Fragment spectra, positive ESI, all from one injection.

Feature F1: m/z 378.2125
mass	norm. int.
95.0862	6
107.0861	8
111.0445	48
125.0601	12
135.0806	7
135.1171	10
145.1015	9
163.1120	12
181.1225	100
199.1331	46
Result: Main product ions: 199.1331 C11H19O3+, 181.1225 C11H17O2+, 111.0445 C6H7O2+. C17H32NO8+; most likely C17H28O8 as [M+NH4]+. No structure assigned. Collision energy 27.5.

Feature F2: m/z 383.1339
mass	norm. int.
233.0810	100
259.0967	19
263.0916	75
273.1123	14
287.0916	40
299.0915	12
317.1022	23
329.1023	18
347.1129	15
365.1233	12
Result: C18H23O9+; most likely C18H22O9 as [M+H]+. No structure assigned. Likely class: Organooxygen compounds. Collision energy 27.5.
Possible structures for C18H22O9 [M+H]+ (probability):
- CC(C)c1cc(=O)c2c(O)cc(O)c(C3OC(CO)C(O)C(O)C3O)c2o1 (0.10)
- CC(C)c1cc(=O)c2c(O)c(C3OC(CO)C(O)C(O)C3O)c(O)cc2o1 (0.04)
- none of these (0.86)

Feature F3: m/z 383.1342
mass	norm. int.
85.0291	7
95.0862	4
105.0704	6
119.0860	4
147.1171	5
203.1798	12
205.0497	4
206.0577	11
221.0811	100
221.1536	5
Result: Fragments: 221.1536 C14H21O2+, 221.0811 C12H13O4+, 147.1171 C11H15+, 119.0860 C9H11+, 105.0704 C8H9+, 85.0291 C4H5O2+. C18H23O9+; most likely C18H22O9 as [M+H]+. No structure assigned. Collision energy 27.5.

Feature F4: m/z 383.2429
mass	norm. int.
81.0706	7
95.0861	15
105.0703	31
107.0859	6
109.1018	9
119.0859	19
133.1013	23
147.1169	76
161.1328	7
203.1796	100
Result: Ion formula C21H35O6+; adduct and structure open. Collision energy 27.5.

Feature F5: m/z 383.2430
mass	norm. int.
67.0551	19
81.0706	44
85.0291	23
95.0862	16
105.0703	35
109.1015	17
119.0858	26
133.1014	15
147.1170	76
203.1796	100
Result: Ion formula C21H35O6+; adduct and structure open. Likely class: Prenol lipids. Collision energy 27.5.

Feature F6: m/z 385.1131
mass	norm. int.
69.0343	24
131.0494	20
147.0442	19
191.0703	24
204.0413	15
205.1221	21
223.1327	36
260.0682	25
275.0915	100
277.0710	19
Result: Ion formula probably C17H21O10+. Collision energy 27.5.

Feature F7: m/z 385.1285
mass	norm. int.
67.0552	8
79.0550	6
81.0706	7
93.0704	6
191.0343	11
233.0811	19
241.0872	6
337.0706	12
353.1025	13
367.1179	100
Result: C21H21O7+; most likely C21H20O7 as [M+H]+. No structure assigned. Collision energy 27.5.

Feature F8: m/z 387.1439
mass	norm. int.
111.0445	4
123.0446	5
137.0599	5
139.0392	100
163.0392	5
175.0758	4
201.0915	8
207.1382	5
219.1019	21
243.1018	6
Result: Assigned ions: 243.1018 C15H15O3+, 219.1019 C13H15O3+, 201.0915 C13H13O2+, 139.0392 C7H7O3+. C21H23O7+; most likely C21H22O7 as [M+H]+. No structure assigned. Collision energy 27.5.

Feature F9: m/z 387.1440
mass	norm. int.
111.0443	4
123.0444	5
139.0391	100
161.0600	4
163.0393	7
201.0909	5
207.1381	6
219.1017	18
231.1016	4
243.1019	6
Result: Main product ions: 219.1017 C13H15O3+, 207.1381 C13H19O2+, 163.0393 C9H7O3+, 139.0391 C7H7O3+. C21H23O7+; most likely C21H22O7 as [M+H]+. No structure assigned. Collision energy 27.5.

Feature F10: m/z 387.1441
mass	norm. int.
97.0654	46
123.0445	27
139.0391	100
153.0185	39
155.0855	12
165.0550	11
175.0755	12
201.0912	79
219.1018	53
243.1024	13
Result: C21H23O7+; most likely C21H22O7 as [M+H]+. No structure assigned. Collision energy 27.5.

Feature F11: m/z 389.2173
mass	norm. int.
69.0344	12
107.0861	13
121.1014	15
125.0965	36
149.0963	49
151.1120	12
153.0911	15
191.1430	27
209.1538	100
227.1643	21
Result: Fragments: 209.1538 C13H21O2+, 149.0963 C10H13O+. C19H33O8+; most likely C19H32O8 as [M+H]+. No structure assigned. Collision energy 27.5.

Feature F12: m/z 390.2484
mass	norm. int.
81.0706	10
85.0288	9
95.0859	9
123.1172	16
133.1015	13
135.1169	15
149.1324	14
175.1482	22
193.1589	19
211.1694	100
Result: C19H36NO7+; most likely C19H32O7 as [M+NH4]+. No structure assigned. Likely class: Fatty Acyls. Collision energy 27.5.

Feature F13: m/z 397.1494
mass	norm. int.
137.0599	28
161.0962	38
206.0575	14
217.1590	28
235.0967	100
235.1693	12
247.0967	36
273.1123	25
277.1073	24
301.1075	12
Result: Assigned ions: 273.1123 C16H17O4+, 247.0967 C14H15O4+, 235.0967 C13H15O4+, 217.1590 C15H21O+, 161.0962 C11H13O+, 137.0599 C8H9O2+. C19H25O9+; most likely C19H24O9 as [M+H]+. No structure assigned. Collision energy 27.5.

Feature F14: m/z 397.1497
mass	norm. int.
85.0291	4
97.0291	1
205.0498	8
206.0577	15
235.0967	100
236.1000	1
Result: C19H25O9+; most likely C19H24O9 as [M+H]+. No structure assigned. Collision energy 27.5.

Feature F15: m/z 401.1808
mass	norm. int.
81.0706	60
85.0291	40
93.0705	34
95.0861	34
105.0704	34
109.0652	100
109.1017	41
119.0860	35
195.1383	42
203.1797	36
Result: C19H29O9+; most likely C19H28O9 as [M+H]+. No structure assigned. Collision energy 27.5.

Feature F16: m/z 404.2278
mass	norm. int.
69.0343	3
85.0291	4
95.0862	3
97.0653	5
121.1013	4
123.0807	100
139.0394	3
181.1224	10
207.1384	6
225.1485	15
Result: Main product ions: 225.1485 C13H21O3+, 207.1384 C13H19O2+, 181.1224 C11H17O2+, 123.0807 C8H11O+, 97.0653 C6H9O+, 85.0291 C4H5O2+. C19H34NO8+; most likely C19H30O8 as [M+NH4]+. No structure assigned. Collision energy 27.5.
Possible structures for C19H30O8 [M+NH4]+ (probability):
- CC1=CC(=O)CC(C)(C)C1C1OC1C(C)OC1OC(CO)C(O)C(O)C1O (in silico) (0.07)
- CC(=O)CCC1=C(C)C(=O)C(OC2OC(CO)C(O)C(O)C2O)CC1(C)C (0.06)
- none of these (0.87)

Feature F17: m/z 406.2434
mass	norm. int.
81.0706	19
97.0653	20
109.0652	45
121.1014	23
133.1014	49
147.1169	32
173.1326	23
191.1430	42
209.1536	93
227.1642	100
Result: C19H36NO8+; most likely C19H32O8 as [M+NH4]+. No structure assigned. Collision energy 27.5.

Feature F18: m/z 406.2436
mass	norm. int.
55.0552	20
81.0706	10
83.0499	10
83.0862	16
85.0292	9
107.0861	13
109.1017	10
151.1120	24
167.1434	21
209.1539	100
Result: Assigned ions: 209.1539 C13H21O2+, 167.1434 C11H19O+, 151.1120 C10H15O+, 55.0552 C4H7+. C19H36NO8+; most likely C19H32O8 as [M+NH4]+. No structure assigned. Collision energy 27.5.

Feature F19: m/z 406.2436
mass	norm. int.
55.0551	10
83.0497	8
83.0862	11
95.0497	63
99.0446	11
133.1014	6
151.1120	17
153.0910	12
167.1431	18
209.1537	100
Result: Fragment formulas: 209.1537 C13H21O2+, 95.0497 C6H7O+. C19H36NO8+; most likely C19H32O8 as [M+NH4]+. No structure assigned. Collision energy 27.5.

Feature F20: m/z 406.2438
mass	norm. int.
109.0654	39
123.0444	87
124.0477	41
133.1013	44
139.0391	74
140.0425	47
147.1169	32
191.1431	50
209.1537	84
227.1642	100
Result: C19H36NO8+; most likely C19H32O8 as [M+NH4]+. No structure assigned. Collision energy 27.5.

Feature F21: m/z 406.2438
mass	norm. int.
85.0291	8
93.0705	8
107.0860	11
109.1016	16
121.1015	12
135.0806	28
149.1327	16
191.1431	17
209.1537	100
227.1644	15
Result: Assigned ions: 209.1537 C13H21O2+, 191.1431 C13H19O+, 135.0806 C9H11O+, 109.1016 C8H13+. C19H36NO8+; most likely C19H32O8 as [M+NH4]+. No structure assigned. Collision energy 27.5.

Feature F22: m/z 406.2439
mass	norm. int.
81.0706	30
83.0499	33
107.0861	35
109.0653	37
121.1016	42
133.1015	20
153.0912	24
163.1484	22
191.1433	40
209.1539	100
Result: C19H36NO8+; most likely C19H32O8 as [M+NH4]+. No structure assigned. Collision energy 27.5.

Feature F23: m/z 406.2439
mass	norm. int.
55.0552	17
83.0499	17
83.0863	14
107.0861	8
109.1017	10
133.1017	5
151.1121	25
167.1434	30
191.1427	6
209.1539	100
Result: C19H36NO8+; most likely C19H32O8 as [M+NH4]+. No structure assigned. Collision energy 27.5.

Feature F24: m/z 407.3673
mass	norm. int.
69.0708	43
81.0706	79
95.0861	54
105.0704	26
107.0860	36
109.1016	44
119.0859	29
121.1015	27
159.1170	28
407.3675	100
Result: Ion formula C30H47+; adduct and structure open. Collision energy 27.5.

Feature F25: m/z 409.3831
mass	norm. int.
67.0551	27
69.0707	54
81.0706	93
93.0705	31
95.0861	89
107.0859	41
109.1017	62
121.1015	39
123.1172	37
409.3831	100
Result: Ion formula C30H49+; adduct and structure open. Collision energy 27.5.

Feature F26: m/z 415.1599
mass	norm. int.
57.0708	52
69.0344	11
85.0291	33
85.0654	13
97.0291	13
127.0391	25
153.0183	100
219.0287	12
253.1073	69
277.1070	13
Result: Fragments: 253.1073 C13H17O5+, 153.0183 C7H5O4+, 57.0708 C4H9+. C19H27O10+; most likely C19H26O10 as [M+H]+. No structure assigned. Likely class: Organooxygen compounds. Collision energy 27.5.

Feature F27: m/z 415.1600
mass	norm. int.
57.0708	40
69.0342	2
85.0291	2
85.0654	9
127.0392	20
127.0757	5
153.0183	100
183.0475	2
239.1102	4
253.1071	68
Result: C19H27O10+; most likely C19H26O10 as [M+H]+. No structure assigned. Likely class: Organooxygen compounds. Collision energy 27.5.

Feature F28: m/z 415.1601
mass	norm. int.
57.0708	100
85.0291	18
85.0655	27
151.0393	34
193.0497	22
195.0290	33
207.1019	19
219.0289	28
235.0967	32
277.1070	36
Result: Peaks explained: 277.1070 C15H17O5+, 195.0290 C9H7O5+, 151.0393 C8H7O3+, 57.0708 C4H9+. C19H27O10+; most likely C19H26O10 as [M+H]+. No structure assigned. Collision energy 27.5.

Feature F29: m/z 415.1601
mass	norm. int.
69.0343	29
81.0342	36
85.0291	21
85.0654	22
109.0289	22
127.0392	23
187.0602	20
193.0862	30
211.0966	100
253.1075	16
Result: C19H27O10+; most likely C19H26O10 as [M+H]+. No structure assigned. Collision energy 27.5.

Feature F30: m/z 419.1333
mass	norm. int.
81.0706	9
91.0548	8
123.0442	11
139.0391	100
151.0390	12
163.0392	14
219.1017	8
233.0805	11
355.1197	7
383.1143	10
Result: Fragments: 163.0392 C9H7O3+, 151.0390 C8H7O3+, 139.0391 C7H7O3+. C21H23O9+; most likely C21H22O9 as [M+H]+. No structure assigned. Collision energy 27.5.

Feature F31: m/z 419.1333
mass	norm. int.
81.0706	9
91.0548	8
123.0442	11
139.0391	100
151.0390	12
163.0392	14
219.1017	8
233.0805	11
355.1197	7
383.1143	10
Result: C21H23O9+; most likely C21H22O9 as [M+H]+. No structure assigned. Collision energy 27.5.

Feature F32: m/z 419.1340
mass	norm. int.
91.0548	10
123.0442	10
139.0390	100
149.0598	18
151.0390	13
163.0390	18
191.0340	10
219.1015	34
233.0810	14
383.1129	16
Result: C21H23O9+; most likely C21H22O9 as [M+H]+. No structure assigned. Collision energy 27.5.

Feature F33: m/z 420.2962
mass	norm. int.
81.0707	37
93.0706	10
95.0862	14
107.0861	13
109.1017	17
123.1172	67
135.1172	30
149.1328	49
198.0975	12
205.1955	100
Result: C21H42NO7+; most likely C21H38O7 as [M+NH4]+. No structure assigned. Collision energy 27.5.

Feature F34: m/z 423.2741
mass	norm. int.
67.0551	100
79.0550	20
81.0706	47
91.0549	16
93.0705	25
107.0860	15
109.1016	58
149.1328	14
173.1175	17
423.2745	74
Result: Fragment formulas: 109.1016 C8H13+, 93.0705 C7H9+, 81.0706 C6H9+, 67.0551 C5H7+. Ion formula C24H39O6+; adduct and structure open. Collision energy 27.5.

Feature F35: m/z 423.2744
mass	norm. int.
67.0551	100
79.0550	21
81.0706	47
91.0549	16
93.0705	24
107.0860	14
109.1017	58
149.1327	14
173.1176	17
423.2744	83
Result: Main product ions: 109.1017 C8H13+, 67.0551 C5H7+. Ion formula C24H39O6+; adduct and structure open. Likely class: Fatty Acyls. Collision energy 27.5.

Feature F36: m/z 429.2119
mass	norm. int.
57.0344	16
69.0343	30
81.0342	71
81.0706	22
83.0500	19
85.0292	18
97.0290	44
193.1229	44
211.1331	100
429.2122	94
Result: Fragment formulas: 211.1331 C12H19O3+, 193.1229 C12H17O2+, 97.0290 C5H5O2+, 81.0342 C5H5O+. Ion formula C21H33O9+; adduct and structure open. Collision energy 27.5.

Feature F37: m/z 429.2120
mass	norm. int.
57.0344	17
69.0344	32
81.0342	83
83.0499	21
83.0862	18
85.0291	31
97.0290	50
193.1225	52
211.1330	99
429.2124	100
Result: Ion formula C21H33O9+; adduct and structure open. Collision energy 27.5.

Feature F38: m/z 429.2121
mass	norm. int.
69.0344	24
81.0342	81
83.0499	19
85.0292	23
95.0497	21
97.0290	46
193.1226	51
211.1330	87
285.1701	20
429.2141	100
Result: Fragment formulas: 211.1330 C12H19O3+, 193.1226 C12H17O2+, 81.0342 C5H5O+. Ion formula C21H33O9+; adduct and structure open. Collision energy 27.5.

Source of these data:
Source given for the study: Biancaea decapetala
MS platform: Q Exactive
Project: Reference metabolome of Biancaea decapetala, several tissues, redundant spectra removed
